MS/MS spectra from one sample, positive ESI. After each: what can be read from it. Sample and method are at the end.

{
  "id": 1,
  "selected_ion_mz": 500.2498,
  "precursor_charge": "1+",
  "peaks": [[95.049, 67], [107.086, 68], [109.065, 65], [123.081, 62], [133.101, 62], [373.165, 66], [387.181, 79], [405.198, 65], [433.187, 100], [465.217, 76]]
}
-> Likely formula C24H34O10 ([M+NH4]+, ion C24H38NO10+). RT = 7.7 min.
Peak assignments: 433.187: C23H29O8+ (CH9NO2 lost); 387.181: C22H27O6+; 373.165: C21H25O6+; 133.101: C10H13+; 123.081: C8H11O+; 109.065: C7H9O+; 107.086: C8H11+; 95.049: C6H7O+

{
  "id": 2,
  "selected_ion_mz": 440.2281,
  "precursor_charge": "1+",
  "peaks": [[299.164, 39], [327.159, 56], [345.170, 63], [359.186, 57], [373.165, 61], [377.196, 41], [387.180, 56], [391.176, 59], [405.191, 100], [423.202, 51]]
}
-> Likely formula C22H30O8 ([M+NH4]+, ion C22H34NO8+). RT = 7.7 min.
Peak assignments: 423.202: C22H31O8+ (NH3 lost); 405.191: C22H29O7+ (H2O + NH3 lost); 391.176: C21H27O7+ (CH7NO lost); 387.180: C22H27O6+ (2 H2O + NH3 lost); 377.196: C21H29O6+ (CH5NO2 lost); 373.165: C21H25O6+ (CH9NO2 lost); 359.186: C21H27O5+ (CH7NO3 lost); 345.170: C20H25O5+ (C2H9NO3 lost); 327.159: C20H23O4+; 299.164: C19H23O3+

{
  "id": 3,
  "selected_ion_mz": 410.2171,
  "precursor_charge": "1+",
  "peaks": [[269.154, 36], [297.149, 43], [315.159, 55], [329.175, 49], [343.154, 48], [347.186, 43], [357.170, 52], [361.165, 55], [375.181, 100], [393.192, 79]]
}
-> Likely formula C21H28O7 ([M+NH4]+, ion C21H32NO7+). RT = 7.7 min.
Peak assignments: 393.192: C21H29O7+ (NH3 lost); 375.181: C21H27O6+ (H2O + NH3 lost); 361.165: C20H25O6+ (CH7NO lost); 357.170: C21H25O5+ (2 H2O + NH3 lost); 347.186: C20H27O5+ (CH5NO2 lost); 343.154: C20H23O5+ (CH9NO2 lost); 329.175: C20H25O4+ (CH7NO3 lost); 315.159: C19H23O4+ (C2H9NO3 lost); 297.149: C19H21O3+; 269.154: C18H21O2+

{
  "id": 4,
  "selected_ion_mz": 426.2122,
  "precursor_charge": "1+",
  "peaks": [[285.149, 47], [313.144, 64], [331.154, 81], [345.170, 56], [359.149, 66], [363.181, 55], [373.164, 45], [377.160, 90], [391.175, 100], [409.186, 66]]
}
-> Likely formula C21H28O8 ([M+NH4]+, ion C21H32NO8+). RT = 7.7 min.
Peak assignments: 409.186: C21H29O8+ (NH3 lost); 391.175: C21H27O7+ (H2O + NH3 lost); 377.160: C20H25O7+ (CH7NO lost); 373.164: C21H25O6+ (2 H2O + NH3 lost); 363.181: C20H27O6+ (CH5NO2 lost); 359.149: C20H23O6+ (CH9NO2 lost); 345.170: C20H25O5+ (CH7NO3 lost); 331.154: C19H23O5+ (C2H9NO3 lost); 313.144: C19H21O4+; 285.149: C18H21O3+

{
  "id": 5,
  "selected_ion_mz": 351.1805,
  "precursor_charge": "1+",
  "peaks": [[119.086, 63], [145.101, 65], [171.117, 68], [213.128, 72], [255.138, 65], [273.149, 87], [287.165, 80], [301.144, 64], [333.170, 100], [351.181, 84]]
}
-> Ion formula C19H27O6+; adduct and structure open. RT = 7.7 min.
Peak assignments: 351.181: C19H27O6+ (precursor); 333.170: C19H25O5+ (H2O lost); 301.144: C18H21O4+ (CH6O2 lost); 287.165: C18H23O3+ (CH2O2 + H2O lost); 273.149: C17H21O3+ (C2H6O3 lost); 255.138: C17H19O2+ (C2H8O4 lost); 213.128: C15H17O+; 171.117: C13H15+; 145.101: C11H13+; 119.086: C9H11+

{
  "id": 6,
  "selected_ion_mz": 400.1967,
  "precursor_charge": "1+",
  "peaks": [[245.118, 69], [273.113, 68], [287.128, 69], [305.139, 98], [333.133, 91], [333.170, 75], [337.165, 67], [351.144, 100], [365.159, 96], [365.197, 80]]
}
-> Ion formula C19H30NO8+; adduct and structure open. RT = 7.7 min.
Peak assignments: 365.159: C19H25O7+ (H2O + NH3 lost); 351.144: C18H23O7+ (CH7NO lost); 337.165: C18H25O6+ (CH5NO2 lost); 333.133: C18H21O6+ (CH9NO2 lost); 305.139: C17H21O5+ (C2H9NO3 lost); 287.128: C17H19O4+; 273.113: C16H17O4+

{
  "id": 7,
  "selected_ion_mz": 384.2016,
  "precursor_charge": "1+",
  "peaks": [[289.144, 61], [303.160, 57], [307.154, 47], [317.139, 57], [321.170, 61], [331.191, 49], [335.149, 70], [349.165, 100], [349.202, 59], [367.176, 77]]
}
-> Likely formula C19H26O7 ([M+NH4]+, ion C19H30NO7+). RT = 7.7 min.
Peak assignments: 367.176: C19H27O7+ (NH3 lost); 349.165: C19H25O6+ (H2O + NH3 lost); 335.149: C18H23O6+ (CH7NO lost); 321.170: C18H25O5+ (CH5NO2 lost); 317.139: C18H21O5+ (CH9NO2 lost); 307.154: C17H23O5+ (C2H7NO2 lost); 303.160: C18H23O4+ (CH7NO3 lost); 289.144: C17H21O4+ (C2H9NO3 lost)

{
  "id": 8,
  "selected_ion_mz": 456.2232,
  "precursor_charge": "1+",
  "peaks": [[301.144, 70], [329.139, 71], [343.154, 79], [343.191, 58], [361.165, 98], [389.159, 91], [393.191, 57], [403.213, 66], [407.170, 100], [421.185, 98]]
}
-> Likely formula C22H30O9 ([M+NH4]+, ion C22H34NO9+). RT = 7.7 min.
Peak assignments: 421.185: C22H29O8+ (H2O + NH3 lost); 407.170: C21H27O8+ (CH7NO lost); 393.191: C21H29O7+ (CH5NO2 lost); 389.159: C21H25O7+ (CH9NO2 lost); 361.165: C20H25O6+ (C2H9NO3 lost); 343.191: C21H27O4+; 343.154: C20H23O5+; 329.139: C19H21O5+

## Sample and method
Source given for the study: environmental samples
Acquired on: Q Exactive
Preparation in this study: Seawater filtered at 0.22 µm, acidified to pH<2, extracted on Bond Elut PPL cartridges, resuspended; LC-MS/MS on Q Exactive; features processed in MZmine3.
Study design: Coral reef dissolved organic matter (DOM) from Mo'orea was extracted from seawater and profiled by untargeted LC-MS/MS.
Material: seawater DOM (PPL extract)
Setting: coral reef, Mo'orea
Method: Q Exactive LC-MS/MS, PPL extract
Study: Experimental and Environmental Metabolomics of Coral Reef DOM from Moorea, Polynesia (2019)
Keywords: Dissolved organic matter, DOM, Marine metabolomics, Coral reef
